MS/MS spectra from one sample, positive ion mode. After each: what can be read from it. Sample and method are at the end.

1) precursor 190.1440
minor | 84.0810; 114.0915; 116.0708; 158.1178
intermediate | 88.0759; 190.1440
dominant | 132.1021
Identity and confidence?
Composition C9H20NO3+; not identified further. Likely class: Organooxygen compounds. tR 0.9 min.
Peaks:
  190.1440 C9H20NO3+ (precursor)
  158.1178 C8H16NO2+
  132.1021 C6H14NO2+
  116.0708 C5H10NO2+
  88.0759 C4H10NO+

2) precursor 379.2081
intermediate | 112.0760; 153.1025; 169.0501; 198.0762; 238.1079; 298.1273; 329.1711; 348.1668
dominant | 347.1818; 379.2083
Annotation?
Composition C16H31N2O8+; not identified further. Another ion of the same compound would help confirm this. tR 1.2 min.
Peaks:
  379.2083 C16H31N2O8+ (precursor)
  347.1818 C15H27N2O7+
  329.1711 C15H25N2O6+
  198.0762 C9H12NO4+
  169.0501 C8H9O4+
  153.1025 C8H13N2O+
  112.0760 C6H10NO+

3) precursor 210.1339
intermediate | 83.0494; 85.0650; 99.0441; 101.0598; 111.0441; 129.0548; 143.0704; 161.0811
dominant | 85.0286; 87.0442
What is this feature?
C8H20NO5+; most likely C8H16O5 as [M+NH4]+. No structure assigned. Likely class: Organooxygen compounds. tR 1.2 min.
Peaks:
  161.0811 C7H13O4+
  143.0704 C7H11O3+
  129.0548 C6H9O3+
  111.0441 C6H7O2+
  101.0598 C5H9O2+
  99.0441 C5H7O2+
  87.0442 C4H7O2+
  85.0650 C5H9O+
  85.0286 C4H5O2+
  83.0494 C5H7O+

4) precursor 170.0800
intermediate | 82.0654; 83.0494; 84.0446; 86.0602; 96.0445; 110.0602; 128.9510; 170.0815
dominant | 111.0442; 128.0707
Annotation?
Composition C8H12NO3+; not identified further. tR 1.3 min.
Peaks:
  170.0815 C8H12NO3+ (precursor)
  128.0707 C6H10NO2+
  111.0442 C6H7O2+
  110.0602 C6H8NO+
  96.0445 C5H6NO+
  86.0602 C4H8NO+
  84.0446 C4H6NO+
  83.0494 C5H7O+
  82.0654 C5H8N+

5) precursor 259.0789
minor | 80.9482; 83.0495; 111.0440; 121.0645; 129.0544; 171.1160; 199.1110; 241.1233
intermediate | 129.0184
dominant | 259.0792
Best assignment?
Composition C9H16NaO7+; not identified further. Another ion of the same compound would help confirm this. tR 1.4 min.
Peaks:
  259.0792 C9H16NaO7+ (precursor)
  129.0544 C6H9O3+
  129.0184 C5H5O4+
  121.0645 C8H9O+
  111.0440 C6H7O2+
  83.0495 C5H7O+

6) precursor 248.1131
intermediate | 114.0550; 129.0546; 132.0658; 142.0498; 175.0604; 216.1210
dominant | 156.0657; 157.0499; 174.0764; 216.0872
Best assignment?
C10H18NO6+; most likely C10H17NO6 as [M+H]+. No structure assigned. Likely class: Carboxylic acids and derivatives. tR 1.8 min.
Peaks:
  216.0872 C9H14NO5+
  175.0604 C7H11O5+
  174.0764 C7H12NO4+
  157.0499 C7H9O4+
  156.0657 C7H10NO3+
  142.0498 C6H8NO3+
  132.0658 C5H10NO3+
  129.0546 C6H9O3+
  114.0550 C5H8NO2+

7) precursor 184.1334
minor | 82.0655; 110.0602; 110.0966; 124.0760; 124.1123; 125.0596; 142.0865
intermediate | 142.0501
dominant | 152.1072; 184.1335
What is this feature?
Composition C10H18NO2+; not identified further. tR 1.9 min.
Peaks:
  184.1335 C10H18NO2+ (precursor)
  152.1072 C9H14NO+
  142.0865 C7H12NO2+
  125.0596 C7H9O2+
  124.1123 C8H14N+
  124.0760 C7H10NO+
  110.0966 C7H12N+
  110.0602 C6H8NO+
  82.0655 C5H8N+

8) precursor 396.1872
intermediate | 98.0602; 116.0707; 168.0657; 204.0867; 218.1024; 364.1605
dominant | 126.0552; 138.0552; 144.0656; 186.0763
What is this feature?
C16H30NO10+; most likely C16H29NO10 as [M+H]+. No structure assigned. tR 2.1 min.
Peaks:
  364.1605 C15H26NO9+
  218.1024 C9H16NO5+
  204.0867 C8H14NO5+
  186.0763 C8H12NO4+
  168.0657 C8H10NO3+
  144.0656 C6H10NO3+
  138.0552 C7H8NO2+
  126.0552 C6H8NO2+
  116.0707 C5H10NO2+
  98.0602 C5H8NO+

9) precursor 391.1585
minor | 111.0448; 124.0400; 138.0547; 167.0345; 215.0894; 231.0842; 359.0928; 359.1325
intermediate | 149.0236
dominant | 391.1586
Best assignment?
No annotation. tR 2.2 min.

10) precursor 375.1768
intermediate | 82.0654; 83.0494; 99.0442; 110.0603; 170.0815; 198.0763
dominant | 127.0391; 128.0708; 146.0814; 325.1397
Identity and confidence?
C16H27N2O8+; most likely C16H26N2O8 as [M+H]+. No structure assigned. tR 2.3 min.
Peaks:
  325.1397 C15H21N2O6+
  198.0763 C9H12NO4+
  170.0815 C8H12NO3+
  146.0814 C6H12NO3+
  128.0708 C6H10NO2+
  127.0391 C6H7O3+
  110.0603 C6H8NO+
  99.0442 C5H7O2+
  83.0494 C5H7O+
  82.0654 C5H8N+

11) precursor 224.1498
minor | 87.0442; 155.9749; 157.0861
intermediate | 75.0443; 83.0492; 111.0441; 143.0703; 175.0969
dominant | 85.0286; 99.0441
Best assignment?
C9H22NO5+; most likely C9H18O5 as [M+NH4]+. No structure assigned. Likely class: Organooxygen compounds. tR 2.4 min.
Peaks:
  175.0969 C8H15O4+
  157.0861 C8H13O3+
  143.0703 C7H11O3+
  111.0441 C6H7O2+
  99.0441 C5H7O2+
  87.0442 C4H7O2+
  85.0286 C4H5O2+
  83.0492 C5H7O+
  75.0443 C3H7O2+

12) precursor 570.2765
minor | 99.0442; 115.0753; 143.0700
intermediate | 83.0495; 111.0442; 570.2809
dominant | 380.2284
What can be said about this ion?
Precursor ion composition C24H44NO14+; no structure assigned. tR 2.8 min.
Peaks:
  570.2809 C24H44NO14+ (precursor)
  380.2284 C17H34NO8+
  143.0700 C7H11O3+
  111.0442 C6H7O2+
  99.0442 C5H7O2+
  83.0495 C5H7O+

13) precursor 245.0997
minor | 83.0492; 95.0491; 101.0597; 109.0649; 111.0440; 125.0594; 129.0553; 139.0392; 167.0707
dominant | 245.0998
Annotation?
C9H18NaO6+; most likely C9H18O6 as [M+Na]+. No structure assigned. Another ion of the same compound would help confirm this. tR 2.9 min.
Peaks:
  245.0998 C9H18NaO6+ (precursor)
  167.0707 C9H11O3+
  139.0392 C7H7O3+
  129.0553 C6H9O3+
  125.0594 C7H9O2+
  111.0440 C6H7O2+
  109.0649 C7H9O+
  101.0597 C5H9O2+
  95.0491 C6H7O+
  83.0492 C5H7O+

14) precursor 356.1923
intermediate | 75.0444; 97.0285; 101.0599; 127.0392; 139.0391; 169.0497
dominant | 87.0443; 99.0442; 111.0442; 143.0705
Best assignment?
C14H30NO9+; most likely C14H26O9 as [M+NH4]+. No structure assigned. tR 3.1 min.
Peaks:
  169.0497 C8H9O4+
  143.0705 C7H11O3+
  139.0391 C7H7O3+
  127.0392 C6H7O3+
  111.0442 C6H7O2+
  101.0599 C5H9O2+
  99.0442 C5H7O2+
  97.0285 C5H5O2+
  87.0443 C4H7O2+
  75.0444 C3H7O2+

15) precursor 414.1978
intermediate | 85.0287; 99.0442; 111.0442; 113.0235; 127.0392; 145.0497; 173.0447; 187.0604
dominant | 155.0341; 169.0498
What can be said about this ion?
C16H32NO11+; most likely C16H28O11 as [M+NH4]+. No structure assigned. Likely class: Organooxygen compounds. tR 3.1 min.
Peaks:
  187.0604 C8H11O5+
  173.0447 C7H9O5+
  169.0498 C8H9O4+
  155.0341 C7H7O4+
  145.0497 C6H9O4+
  127.0392 C6H7O3+
  113.0235 C5H5O3+
  111.0442 C6H7O2+
  99.0442 C5H7O2+
  85.0287 C4H5O2+

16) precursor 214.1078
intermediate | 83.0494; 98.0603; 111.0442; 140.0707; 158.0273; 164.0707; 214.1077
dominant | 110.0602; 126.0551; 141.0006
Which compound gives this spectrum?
Composition C10H16NO4+; not identified further. tR 3.1 min.
Peaks:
  214.1077 C10H16NO4+ (precursor)
  164.0707 C9H10NO2+
  140.0707 C7H10NO2+
  126.0551 C6H8NO2+
  111.0442 C6H7O2+
  110.0602 C6H8NO+
  98.0603 C5H8NO+
  83.0494 C5H7O+

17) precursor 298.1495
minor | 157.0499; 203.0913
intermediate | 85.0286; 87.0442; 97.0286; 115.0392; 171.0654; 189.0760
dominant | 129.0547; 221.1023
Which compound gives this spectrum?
C11H24NO8+; most likely C11H20O8 as [M+NH4]+. No structure assigned. tR 3.2 min.
Peaks:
  221.1023 C9H17O6+
  203.0913 C9H15O5+
  189.0760 C8H13O5+
  171.0654 C8H11O4+
  157.0499 C7H9O4+
  129.0547 C6H9O3+
  115.0392 C5H7O3+
  97.0286 C5H5O2+
  87.0442 C4H7O2+
  85.0286 C4H5O2+

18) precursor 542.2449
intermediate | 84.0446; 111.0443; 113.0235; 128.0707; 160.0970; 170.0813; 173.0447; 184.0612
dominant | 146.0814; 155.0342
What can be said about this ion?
C22H40NO14+; most likely C22H39NO14 as [M+H]+. No structure assigned. tR 3.2 min.
Peaks:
  184.0612 C8H10NO4+
  173.0447 C7H9O5+
  170.0813 C8H12NO3+
  160.0970 C7H14NO3+
  155.0342 C7H7O4+
  146.0814 C6H12NO3+
  128.0707 C6H10NO2+
  113.0235 C5H5O3+
  111.0443 C6H7O2+
  84.0446 C4H6NO+

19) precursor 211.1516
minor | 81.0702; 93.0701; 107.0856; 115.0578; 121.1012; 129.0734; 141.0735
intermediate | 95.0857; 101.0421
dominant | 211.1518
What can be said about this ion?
Composition C13H23S+; not identified further. tR 3.3 min.
Peaks:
  211.1518 C13H23S+ (precursor)
  141.0735 C8H13S+
  129.0734 C7H13S+
  121.1012 C9H13+
  115.0578 C6H11S+
  107.0856 C8H11+
  101.0421 C5H9S+
  95.0857 C7H11+
  93.0701 C7H9+
  81.0702 C6H9+

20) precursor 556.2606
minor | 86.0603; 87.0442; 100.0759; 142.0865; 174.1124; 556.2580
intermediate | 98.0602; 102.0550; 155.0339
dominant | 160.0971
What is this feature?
The ion is best explained as C23H42NO14+. tR 3.3 min.
Peaks:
  556.2580 C23H42NO14+ (precursor)
  160.0971 C7H14NO3+
  155.0339 C7H7O4+
  87.0442 C4H7O2+

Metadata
Source given for the study: environmental samples
Mass spectrometer: Q Exactive
Setting: coral reef, Moorea
Material: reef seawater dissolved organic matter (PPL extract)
Extract: solid-phase extraction (PPL)
Study: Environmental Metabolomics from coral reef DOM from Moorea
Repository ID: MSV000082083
